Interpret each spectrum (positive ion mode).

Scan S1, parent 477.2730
  86.1033 | 72
  101.0773 | 46
  116.0768 | 316
  120.0871 | 400
  121.0903 | 39
  142.1284 | 52
  187.1494 | 999 (C14H19+)
  188.1526 | 109
  215.1435 | 260 (C15H19O+)
  216.1479 | 38
  263.1436 | 311
  264.1468 | 51
  354.2307 | 44 (C19H32NO5+)
ID: C24H37N4O6+; most likely C24H36N4O6 as [M+H]+. No structure assigned. Class: Polypeptides. Elutes at 220 s.
Possible structures for C24H36N4O6 [M+H]+ (probability): CCC(C)C(NC(=O)C(N)C(C)O)C(=O)NC(Cc1ccccc1)C(=O)N1CCCC1C(=O)O (in silico), p=13%; CC(C)CC(NC(=O)C(N)C(C)O)C(=O)NC(Cc1ccccc1)C(=O)N1CCCC1C(=O)O (in silico), p=8%; other, p=79%

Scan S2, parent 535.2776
  86.0674 | 67
  86.1037 | 183
  112.0818 | 81
  116.0769 | 418
  120.0866 | 398
  130.0923 | 132
  132.0714 | 530
  201.1279 | 54 (C14H17O+)
  225.1642 | 361 (C17H21+)
  243.1742 | 155
  245.1539 | 999 (C16H21O2+)
  246.1571 | 130
  253.1596 | 207 (C18H21O+)
  263.1429 | 649
  264.1465 | 94
  271.1712 | 55 (C18H23O2+)
  273.1488 | 352
  533.2601 | 95
ID: C26H39N4O8+; most likely C26H38N4O8 as [M+H]+. No structure assigned. Class: Polypeptides. Elutes at 224 s.

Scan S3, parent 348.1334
  70.0729 | 240
  84.0876 | 172
  86.1036 | 227
  110.0779 | 189 (C4H10F2N+)
  120.0869 | 300
  129.1080 | 245 (C8H14F+)
  130.0924 | 166
  132.0507 | 485
  136.0817 | 168
  147.1174 | 163
  187.1132 | 206 (C13H15O+)
  244.1131 | 425 (C15H15FNO+)
  248.1436 | 397
  328.0069 | 152
  329.1140 | 193
  330.1219 | 896 (C18H15F3N3+ loss of H2O)
  331.1274 | 184
  348.1332 | 999 (precursor)
ID: Ion C18H17F3N3O+; neutral C18H16F3N3O, RDBE 11; structure open. Elutes at 177 s.

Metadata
Organism: Mus musculus
MS platform: impact
Material: feces
Time: day 7 post-infection
Treatment: Trypanosoma cruzi infection (CL+Luc)
Latitude and longitude as deposited: 32.84 N, 117.26 W
Infection phase: post
Health: Chagas disease (infected)
Extract: 50% methanol
Method: LC-MS C18 positive ESI, maXis Impact
